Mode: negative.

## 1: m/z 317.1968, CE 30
317.200=318 = C16H29O6- precursor|257.138=217 = C13H21O5- loss of C3H8O|257.104=167|113.060=245 = C6H9O2-|102.857=129|99.045=530 = C5H7O2-|87.009=310 = C3H3O3-|59.014=999 = C2H3O2-|57.041=135|57.034=282 = C3H5O-
Annotation: Composition C16H29O6-; not identified further. Confidence 0.98. Elutes at 359 s.

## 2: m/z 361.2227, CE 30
301.166=195 = C15H25O6- loss of C3H8O|99.045=224 = C5H7O2-|73.030=241 = C3H5O2-|64.036=190|59.014=999 = C2H3O2-|57.034=261 = C3H5O-
Annotation: Composition C18H33O7-; not identified further. Confidence 0.99. Elutes at 360 s.

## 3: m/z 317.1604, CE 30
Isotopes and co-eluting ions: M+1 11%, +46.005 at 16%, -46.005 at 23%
317.159=374 = C15H25O7- precursor|259.123=131|113.061=300 = C6H9O2-|112.960=146|99.045=595 = C5H7O2-|87.009=324 = C3H3O3-|86.965=130|59.014=999 = C2H3O2-|57.034=186 = C3H5O-
Annotation: Composition C15H25O7-; not identified further. Confidence 0.92. Elutes at 361 s.

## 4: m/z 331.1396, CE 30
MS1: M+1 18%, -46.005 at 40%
271.118=133 = C13H19O6- loss of C2H4O2|140.038=78|87.009=84 = C3H3O3-|59.014=999 = C2H3O2-
Annotation: Composition C15H23O8-; not identified further. Confidence 0.99. Elutes at 361 s.

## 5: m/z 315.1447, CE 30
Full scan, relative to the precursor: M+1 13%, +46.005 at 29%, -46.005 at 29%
315.145=214 = C15H23O7- precursor|276.254=121|137.097=120 = C9H13O- loss of C6H10O6|112.979=120|87.009=296 = C3H3O3-|59.014=999 = C2H3O2-
Annotation: Tentative composition C15H23O7-. Confidence 0.82. Elutes at 361 s.

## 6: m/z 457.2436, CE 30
313.315=220|205.161=999 = C14H21O-|62.885=209|59.014=626 = C2H3O2-
Annotation: Composition C23H37O9-; not identified further. Another ion of the same compound would help confirm this. Confidence 0.92. Elutes at 361 s.

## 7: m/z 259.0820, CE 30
259.083=333 = C11H15O7- precursor|145.050=151 = C6H9O4- loss of C5H6O3|143.071=175 = C7H11O3- loss of C4H4O4|111.082=274 = C7H11O- loss of C4H4O6|99.045=305 = C5H7O2- loss of C6H8O5|87.009=999 = C3H3O3- loss of C8H12O4|59.014=526 = C2H3O2-|57.047=119
Annotation: Composition C11H15O7-; not identified further. Confidence 0.99. Elutes at 362 s.

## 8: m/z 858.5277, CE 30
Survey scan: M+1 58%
784.492=231 = C45H71NO8P- loss of C3H6O2|526.293=44 = C27H45NO7P-|500.278=74 = C25H43NO7P-|302.220=47|301.217=845 = C20H29O2-|276.205=47|275.202=999 = C18H27O2-|257.227=161 = C19H29-|231.212=47 = C17H27-|224.069=54 = C7H15NO5P-|168.043=76 = C4H11NO4P-
Annotation: PC 18:4_20:5, C46H74NO8P, [M+CH3COO]-; phosphatidylcholine by its class-specific fragments. Elutes at 362 s.

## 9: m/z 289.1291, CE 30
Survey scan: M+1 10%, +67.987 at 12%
289.130=101 = C13H21O7- precursor|228.975=124|204.974=79|113.951=78|113.060=102 = C6H9O2- loss of C7H12O5|99.045=94 = C5H7O2- loss of C8H14O5|97.066=118 = C6H9O- loss of C7H12O6|87.009=123 = C3H3O3-|59.014=999 = C2H3O2-|57.035=126 = C3H5O-|53.908=89
Annotation: Tentative composition C13H21O7-. Confidence 0.80. Elutes at 362 s.

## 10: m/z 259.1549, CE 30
259.156=507 = C13H23O5- precursor|127.039=140 = C6H7O3- loss of C7H16O2|113.060=170 = C6H9O2- loss of C7H14O3|99.045=329 = C5H7O2- loss of C8H16O3|87.009=999 = C3H3O3- loss of C10H20O2|59.014=585 = C2H3O2-|57.034=220 = C3H5O-|51.926=132
Annotation: Composition C13H23O5-; not identified further. Confidence 1.00. Elutes at 362 s.

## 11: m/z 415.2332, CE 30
154.957=125|99.045=166 = C5H7O2-|87.009=156 = C3H3O3-|75.880=136|59.014=999 = C2H3O2-|57.023=139
Annotation: Composition C21H35O8-; not identified further. Confidence 0.98. Elutes at 362 s.

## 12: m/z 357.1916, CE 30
357.190=286 = C18H29O7- precursor|143.072=308 = C7H11O3-|113.061=253 = C6H9O2-|87.009=476 = C3H3O3-|59.014=999 = C2H3O2-
Annotation: Composition C18H29O7-; not identified further. Confidence 0.99. Elutes at 363 s.

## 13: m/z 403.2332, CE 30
113.061=177 = C6H9O2-|91.933=146|83.003=141|62.931=127|59.014=999 = C2H3O2-|57.034=151 = C3H5O-
Annotation: Composition C20H35O8-; not identified further. Confidence 0.98. Elutes at 363 s.

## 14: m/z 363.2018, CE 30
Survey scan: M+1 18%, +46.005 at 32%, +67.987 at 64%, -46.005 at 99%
243.995=343|164.048=352 = C9H8O3-•|99.045=424 = C5H7O2-|82.923=311|73.030=294 = C3H5O2-|59.014=999 = C2H3O2-|57.035=595 = C3H5O-
Annotation: Composition C17H31O8-; not identified further. Confidence 0.98. Elutes at 363 s.

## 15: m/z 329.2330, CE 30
187.870=240|143.072=285 = C7H11O3- loss of C11H22O2|127.077=222 = C7H11O2-|77.916=229|59.014=999 = C2H3O2-|57.035=279 = C3H5O-
Annotation: Composition C18H33O5-; not identified further. Confidence 0.98. Elutes at 363 s.

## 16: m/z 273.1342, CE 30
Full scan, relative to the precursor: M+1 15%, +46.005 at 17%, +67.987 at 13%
273.135=896 = C13H21O6- precursor|213.076=999 = C10H13O5- loss of C3H8O|127.078=203|120.070=178|87.009=443 = C3H3O3- loss of C10H18O3|59.014=889 = C2H3O2-|57.035=215 = C3H5O-
Annotation: Composition C13H21O6-; not identified further. Confidence 1.00. Elutes at 364 s.

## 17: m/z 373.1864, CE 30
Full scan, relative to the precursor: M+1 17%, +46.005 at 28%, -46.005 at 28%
214.063=136|143.072=226 = C7H11O3-|87.009=281 = C3H3O3-|59.014=999 = C2H3O2-|57.035=175 = C3H5O-
Annotation: Composition C18H29O8-; not identified further. Confidence 0.97. Elutes at 364 s.

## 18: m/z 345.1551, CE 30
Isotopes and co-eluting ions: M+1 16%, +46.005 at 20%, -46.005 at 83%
113.060=140|108.051=168|87.009=253 = C3H3O3-|59.014=999 = C2H3O2-|57.035=225 = C3H5O-
Annotation: Composition C16H25O8-; not identified further. Confidence 0.97. Elutes at 364 s.

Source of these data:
Organism: Caenorhabditis elegans
MS platform: Thermo Orbitrap ID-X Tribrid
Material: whole worms (day 1 adults)
Genotype: wild type
Method: negative mode lipidomics, C18
Medium: NGM plates with OP50, 51 mM NaCl
Time: day 1 adult
This injection: sample source: C.Elegans tissue
Data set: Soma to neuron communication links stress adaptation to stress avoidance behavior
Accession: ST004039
